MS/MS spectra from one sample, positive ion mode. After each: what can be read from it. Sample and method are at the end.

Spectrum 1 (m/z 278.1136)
70.0656:9[C4H8N+] 72.0811:5[C4H10N+] 80.9480:6 84.0810:7[C5H10N+] 86.0966:20[C5H12N+] 90.9767:5 107.0857:5[C8H11+] 118.0661:5[C8H8N+] 120.0811:12[C8H10N+] 129.1025:8 135.0808:5[C9H11O+] 141.0663:12[C6H9N2O2+] 149.0236:24[C8H5O3+] 180.9630:7 187.9781:5 215.1749:5 216.0657:5[C12H10NO3+ (CH6N2O lost)] 219.0571:8 232.1080:9[C12H14N3O2+ (CH2O2 lost)] 260.1032:49[C13H14N3O3+ (H2O lost)] 261.0736:6 261.1124:5 278.1139:100[C13H16N3O4+ precursor]
What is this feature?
Ion formula probably C13H16N3O4+. Estimated probability 0.51. Retention time: 1.8 min.

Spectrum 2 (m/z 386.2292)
51.0166:3 70.0655:19[C4H8N+] 72.0811:7[C4H10N+] 83.0604:3[C4H7N2+] 84.0809:8[C5H10N+] 86.0966:8[C5H12N+] 89.0599:4[C4H9O2+] 95.0604:4[C5H7N2+] 98.9775:3 110.0716:36[C5H8N3+] 112.0872:6[C5H10N3+] 156.0770:17[C6H10N3O2+] 162.2133:4 173.1287:5[C8H17N2O2+] 208.0511:4 229.1552:8[C11H21N2O3+] 298.7708:4 340.2238:19[C17H30N3O4+ (CH2O2 lost)] 341.2269:6 386.2291:100[C18H32N3O6+ precursor]
Best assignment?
Ion formula probably C18H32N3O6+. Likely class: Carboxylic acids and derivatives. Estimated probability 0.89. Retention time: 1.8 min.

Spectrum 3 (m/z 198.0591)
108.0446:94[C6H6NO+ (C3H6OS lost)] 109.0481:6 109.0525:18[C6H7NO+•] 115.0868:8 150.0552:5[C8H8NO2+ (CH4S lost)] 151.0632:7 156.0480:100[C7H10NOS+ (C2H2O lost)] 157.0516:8 198.0590:28[C9H12NO2S+ precursor]
What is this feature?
The ion is C9H12NO2S+. Estimated probability 1.00. Retention time: 2.4 min.

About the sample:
Organism: Homo sapiens
MS platform: Q Exactive
Study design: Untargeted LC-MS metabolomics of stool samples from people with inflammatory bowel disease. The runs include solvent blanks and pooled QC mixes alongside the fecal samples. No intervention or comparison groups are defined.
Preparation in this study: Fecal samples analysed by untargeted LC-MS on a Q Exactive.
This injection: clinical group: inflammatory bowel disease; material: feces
Data set: IBD Stool Samples Metabolomics
Keywords: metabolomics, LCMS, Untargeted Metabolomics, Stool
